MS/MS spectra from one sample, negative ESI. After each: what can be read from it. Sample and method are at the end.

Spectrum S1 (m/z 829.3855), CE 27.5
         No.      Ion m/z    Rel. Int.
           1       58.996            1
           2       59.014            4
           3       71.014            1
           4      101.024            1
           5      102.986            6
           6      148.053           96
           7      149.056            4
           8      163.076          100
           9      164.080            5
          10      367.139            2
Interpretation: Unassigned.

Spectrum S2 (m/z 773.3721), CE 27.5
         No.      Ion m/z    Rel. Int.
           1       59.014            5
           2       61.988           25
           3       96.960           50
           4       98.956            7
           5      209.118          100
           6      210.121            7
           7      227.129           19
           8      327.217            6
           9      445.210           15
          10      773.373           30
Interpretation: Unknown.

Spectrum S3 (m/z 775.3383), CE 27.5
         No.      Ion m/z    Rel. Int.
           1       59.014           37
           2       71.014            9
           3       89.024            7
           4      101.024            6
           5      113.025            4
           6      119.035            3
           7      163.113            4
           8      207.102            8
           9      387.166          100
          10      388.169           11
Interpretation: Ion formula C36H55O18-; adduct and structure open. (p = 0.95).

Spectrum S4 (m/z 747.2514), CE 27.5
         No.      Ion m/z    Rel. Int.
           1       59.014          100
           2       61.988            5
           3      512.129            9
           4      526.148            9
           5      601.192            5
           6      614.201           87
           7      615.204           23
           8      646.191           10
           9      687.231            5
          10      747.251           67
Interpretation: Unknown.

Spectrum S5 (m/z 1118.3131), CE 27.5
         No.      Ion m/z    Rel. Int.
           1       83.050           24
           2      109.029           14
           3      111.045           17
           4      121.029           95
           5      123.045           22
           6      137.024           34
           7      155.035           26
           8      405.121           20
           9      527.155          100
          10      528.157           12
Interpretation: Not annotated.

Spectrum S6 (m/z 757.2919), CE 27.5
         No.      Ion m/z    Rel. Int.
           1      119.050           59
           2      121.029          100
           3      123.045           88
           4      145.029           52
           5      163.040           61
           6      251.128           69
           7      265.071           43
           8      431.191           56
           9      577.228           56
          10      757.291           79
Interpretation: Likely formula C35H50O18 ([M-H]-, ion C35H49O18-). (p = 0.85).

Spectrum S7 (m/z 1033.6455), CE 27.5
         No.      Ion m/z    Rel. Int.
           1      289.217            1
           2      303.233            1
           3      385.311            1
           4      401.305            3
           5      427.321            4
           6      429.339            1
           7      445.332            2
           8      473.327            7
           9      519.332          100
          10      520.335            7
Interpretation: No annotation.

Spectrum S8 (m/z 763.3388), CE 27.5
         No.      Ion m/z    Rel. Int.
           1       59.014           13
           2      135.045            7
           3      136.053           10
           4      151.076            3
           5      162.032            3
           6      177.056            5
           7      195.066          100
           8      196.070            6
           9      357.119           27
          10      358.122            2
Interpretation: Unassigned.

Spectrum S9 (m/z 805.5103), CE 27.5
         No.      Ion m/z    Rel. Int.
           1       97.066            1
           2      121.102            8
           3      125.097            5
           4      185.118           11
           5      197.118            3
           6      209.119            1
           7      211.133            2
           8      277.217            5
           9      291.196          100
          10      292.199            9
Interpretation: Not annotated.

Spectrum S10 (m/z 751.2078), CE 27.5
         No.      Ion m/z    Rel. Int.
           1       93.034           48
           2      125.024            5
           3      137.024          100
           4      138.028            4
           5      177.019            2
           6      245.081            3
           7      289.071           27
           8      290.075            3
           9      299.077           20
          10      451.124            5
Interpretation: Likely formula C34H40O19 ([M-H]-, ion C34H39O19-). (p = 0.93).

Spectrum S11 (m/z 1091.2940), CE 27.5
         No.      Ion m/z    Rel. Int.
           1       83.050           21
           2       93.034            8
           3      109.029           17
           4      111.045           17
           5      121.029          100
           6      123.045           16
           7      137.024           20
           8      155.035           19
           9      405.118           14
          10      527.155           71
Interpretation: Unknown.

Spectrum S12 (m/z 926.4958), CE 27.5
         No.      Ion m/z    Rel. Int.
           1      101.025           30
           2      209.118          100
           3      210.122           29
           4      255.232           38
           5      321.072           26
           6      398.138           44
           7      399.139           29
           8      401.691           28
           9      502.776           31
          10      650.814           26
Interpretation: Unassigned.

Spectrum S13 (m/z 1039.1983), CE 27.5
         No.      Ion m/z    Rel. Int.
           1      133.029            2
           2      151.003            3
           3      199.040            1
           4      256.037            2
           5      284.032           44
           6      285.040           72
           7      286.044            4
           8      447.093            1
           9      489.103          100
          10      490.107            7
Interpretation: Not annotated.

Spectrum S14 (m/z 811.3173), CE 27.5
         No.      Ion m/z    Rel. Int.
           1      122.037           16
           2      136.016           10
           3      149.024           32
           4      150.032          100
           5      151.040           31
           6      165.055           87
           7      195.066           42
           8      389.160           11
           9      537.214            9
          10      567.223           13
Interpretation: Likely formula C42H52O16 ([M-H]-, ion C42H51O16-). (p = 0.95).

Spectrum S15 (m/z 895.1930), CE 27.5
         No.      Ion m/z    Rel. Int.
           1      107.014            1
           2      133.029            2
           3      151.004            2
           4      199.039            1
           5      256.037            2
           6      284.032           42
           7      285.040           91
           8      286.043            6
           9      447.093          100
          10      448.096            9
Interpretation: Tentative composition C42H39O22-. (p = 0.89).

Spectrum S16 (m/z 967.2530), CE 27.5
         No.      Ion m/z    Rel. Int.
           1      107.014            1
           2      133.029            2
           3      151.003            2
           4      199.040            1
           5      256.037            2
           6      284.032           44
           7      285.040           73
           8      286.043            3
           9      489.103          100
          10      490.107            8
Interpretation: Unassigned.

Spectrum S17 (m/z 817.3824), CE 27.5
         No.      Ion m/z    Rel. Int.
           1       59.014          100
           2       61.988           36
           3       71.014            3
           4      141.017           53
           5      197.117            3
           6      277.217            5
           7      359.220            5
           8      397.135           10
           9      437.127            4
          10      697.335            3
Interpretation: Unassigned.

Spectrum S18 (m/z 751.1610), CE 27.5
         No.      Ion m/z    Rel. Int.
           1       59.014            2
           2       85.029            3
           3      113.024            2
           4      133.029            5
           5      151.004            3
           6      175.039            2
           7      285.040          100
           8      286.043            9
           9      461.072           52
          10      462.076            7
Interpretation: Unassigned.

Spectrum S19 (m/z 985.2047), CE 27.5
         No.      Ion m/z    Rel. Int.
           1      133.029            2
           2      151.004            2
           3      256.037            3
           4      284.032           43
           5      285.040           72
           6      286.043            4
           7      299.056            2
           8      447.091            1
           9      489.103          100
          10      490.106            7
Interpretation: Not annotated.

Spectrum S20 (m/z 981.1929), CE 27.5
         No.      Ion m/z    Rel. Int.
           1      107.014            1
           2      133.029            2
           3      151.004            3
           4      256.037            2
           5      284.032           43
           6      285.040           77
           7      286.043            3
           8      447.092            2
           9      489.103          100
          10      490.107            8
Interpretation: No annotation.

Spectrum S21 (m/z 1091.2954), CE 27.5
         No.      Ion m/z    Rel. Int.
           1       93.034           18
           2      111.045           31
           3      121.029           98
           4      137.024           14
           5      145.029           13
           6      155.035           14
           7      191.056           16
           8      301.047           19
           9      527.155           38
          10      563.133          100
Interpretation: No annotation.

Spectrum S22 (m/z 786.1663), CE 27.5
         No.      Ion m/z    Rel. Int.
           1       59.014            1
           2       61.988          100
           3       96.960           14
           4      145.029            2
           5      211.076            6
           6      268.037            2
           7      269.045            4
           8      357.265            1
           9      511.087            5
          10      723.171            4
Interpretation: Not annotated.

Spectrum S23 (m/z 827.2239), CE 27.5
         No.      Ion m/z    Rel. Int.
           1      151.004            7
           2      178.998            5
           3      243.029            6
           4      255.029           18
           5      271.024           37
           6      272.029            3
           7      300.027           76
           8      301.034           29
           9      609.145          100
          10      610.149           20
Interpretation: Ion formula C36H43O22-; adduct and structure open. (p = 0.93).

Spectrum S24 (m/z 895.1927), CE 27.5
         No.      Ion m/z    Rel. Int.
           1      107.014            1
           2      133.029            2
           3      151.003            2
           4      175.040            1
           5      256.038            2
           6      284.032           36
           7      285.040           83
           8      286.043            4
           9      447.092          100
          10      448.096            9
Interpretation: Tentative composition C42H39O22-. (p = 0.89).

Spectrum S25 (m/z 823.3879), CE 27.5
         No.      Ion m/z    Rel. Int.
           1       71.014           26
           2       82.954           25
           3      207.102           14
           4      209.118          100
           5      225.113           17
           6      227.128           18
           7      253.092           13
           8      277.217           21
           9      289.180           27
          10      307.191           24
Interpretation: Unassigned.

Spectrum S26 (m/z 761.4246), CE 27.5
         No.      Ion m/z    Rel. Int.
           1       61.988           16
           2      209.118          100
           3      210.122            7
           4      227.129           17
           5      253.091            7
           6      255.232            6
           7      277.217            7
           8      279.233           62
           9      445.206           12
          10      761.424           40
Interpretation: Not annotated.

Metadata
Study organism: Salix chienii
Mass spectrometer: Q Exactive
Title: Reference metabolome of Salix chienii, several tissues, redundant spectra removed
